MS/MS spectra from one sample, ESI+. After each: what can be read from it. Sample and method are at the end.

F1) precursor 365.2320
  [329.2107,1000] <C21H29O3+ (2 H2O lost)>
  [269.1896,953] <C19H25O+ (C2H8O4 lost)>
  [297.1842,803] <C20H25O2+ (CH8O3 lost)>
  [147.0804,440] <C10H11O+>
  [145.1012,350] <C11H13+>
  [251.1791,223] <C19H23+ (C2H10O5 lost)>
  [315.1950,221] <C20H27O3+ (CH6O2 lost)>
  [365.2324,159] <C21H33O5+ (precursor)>
  [191.1067,147] <C12H15O2+ (C9H18O3 lost)>
  [279.1738,140] <C20H23O+ (CH10O4 lost)>
  [347.2215,137] <C21H31O4+ (H2O lost)>
  [95.0855,128] <C7H11+>
  [185.1325,122] <C14H17+ (C7H16O5 lost)>
  [143.0855,115] <C11H11+>
  [109.1012,113] <C8H13+>
  [330.2139,112]
  [133.1012,112] <C10H13+>
  [173.0961,111] <C12H13O+ (C9H20O4 lost)>
  [301.2155,110] <C20H29O2+ (CH2O2 + H2O lost)>
  [69.0702,106] <C5H9+>
  [81.0700,102] <C6H9+>
  [241.1948,99] <C18H25+ (C3H8O5 lost)>
What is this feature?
Ion C21H33O5+, likely [M+H]+ of C21H32O5; structure open. Retention 4.3 min.

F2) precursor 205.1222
  [145.1012,1000] <C11H13+ (C2H4O2 lost)>
  [173.0961,269] <C12H13O+ (CH4O lost)>
  [205.1223,258] <C13H17O2+ (precursor)>
  [149.0598,174] <C9H9O2+ (C4H8 lost)>
  [117.0699,169] <C9H9+ (C4H8O2 lost)>
  [105.0699,156] <C8H9+ (C5H8O2 lost)>
  [163.0754,127] <C10H11O2+ (C3H6 lost)>
  [119.0856,84] <C9H11+ (C4H6O2 lost)>
  [91.0542,70] <C7H7+ (C6H10O2 lost)>
  [119.0492,53] <C8H7O+ (C5H10O lost)>
  [130.0778,53]
  [146.1044,47]
  [131.0857,41] <C10H11+ (C3H6O2 lost)>
Which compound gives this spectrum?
Composition C13H17O2+; not identified further. Retention 4.3 min.

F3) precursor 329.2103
  [145.1011,1000] <C11H13+ (C10H16O3 lost)>
  [173.0960,611] <C12H13O+ (C9H16O2 lost)>
  [131.0855,151] <C10H11+ (C11H18O3 lost)>
  [155.0854,144] <C12H11+ (C9H18O3 lost)>
  [143.0854,140] <C11H11+ (C10H18O3 lost)>
  [205.1221,131] <C13H17O2+ (C8H12O lost)>
  [81.0699,127] <C6H9+>
  [105.0698,125] <C8H9+>
  [297.1841,116] <C20H25O2+ (CH4O lost)>
  [117.0697,116] <C9H9+>
  [123.0803,113] <C8H11O+>
  [95.0854,109] <C7H11+>
  [121.1010,107] <C9H13+>
  [125.0960,106] <C8H13O+>
  [279.1737,94] <C20H23O+ (CH6O2 lost)>
  [107.0854,90] <C8H11+>
  [69.0701,88] <C5H9+>
  [93.0698,76] <C7H9+>
  [119.0854,75] <C9H11+>
  [157.1012,72] <C12H13+ (C9H16O3 lost)>
  [67.0545,70] <C5H7+>
  [135.1167,70] <C10H15+ (C11H14O3 lost)>
Best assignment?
Composition C21H29O3+; not identified further. Retention 4.3 min.

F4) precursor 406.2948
  [83.0493,1000] <C5H7O+>
  [185.1325,430] <C14H17+>
  [203.1432,309] <C14H19O+>
  [301.2155,246] <C20H29O2+ (C4H11NO2 lost)>
  [145.1013,220] <C11H13+>
  [143.0856,186] <C11H11+>
  [283.2054,186]
  [157.1013,176] <C12H13+>
  [109.1012,174] <C8H13+>
  [131.0855,173] <C10H11+>
  [173.1325,156] <C13H17+>
  [119.0856,144] <C9H11+>
  [105.0699,139] <C8H9+>
  [195.1171,137] <C15H15+>
  [81.0701,128] <C6H9+>
  [171.1170,124] <C13H15+>
  [199.1485,121] <C15H19+>
  [159.1169,120] <C12H15+>
  [107.0855,118] <C8H11+>
  [173.0964,115] <C12H13O+>
  [95.0856,111] <C7H11+>
  [183.1166,111] <C14H15+>
What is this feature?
Ion C24H40NO4+, likely [M+NH4]+ of C24H36O4; structure open. Retention 4.3 min.

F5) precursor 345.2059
  [133.1011,1000] <C10H13+>
  [81.0700,894] <C6H9+>
  [183.1168,853] <C14H15+ (C7H14O4 lost)>
  [143.0855,849] <C11H11+>
  [239.1793,794] <C18H23+ (C3H6O4 lost)>
  [145.1011,789] <C11H13+>
  [105.0699,738] <C8H9+>
  [157.1012,712] <C12H13+ (C9H16O4 lost)>
  [131.0855,712] <C10H11+>
  [109.1012,633] <C8H13+>
  [155.0855,594] <C12H11+ (C9H18O4 lost)>
  [169.1011,491] <C13H13+ (C8H16O4 lost)>
  [159.1168,488] <C12H15+ (C9H14O4 lost)>
  [267.1739,459] <C19H23O+ (C2H6O3 lost)>
  [95.0855,455] <C7H11+>
  [313.1788,444] <C20H25O3+ (CH4O lost)>
  [197.1324,435] <C15H17+ (C6H12O4 lost)>
  [285.1843,407] <C19H25O2+ (C2H4O2 lost)>
  [171.1168,404] <C13H15+ (C8H14O4 lost)>
  [93.0698,361] <C7H9+>
  [107.0855,342] <C8H11+>
  [119.0855,335] <C9H11+>
Identity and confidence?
Composition C21H29O4+; not identified further. Retention 4.3 min.

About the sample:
Source given for the study: environmental samples
Acquired on: Q Exactive
Preparation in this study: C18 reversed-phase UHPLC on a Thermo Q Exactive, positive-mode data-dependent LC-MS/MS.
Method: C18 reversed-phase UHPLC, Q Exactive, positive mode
Study: EMP 500 Metabolomics
Tags: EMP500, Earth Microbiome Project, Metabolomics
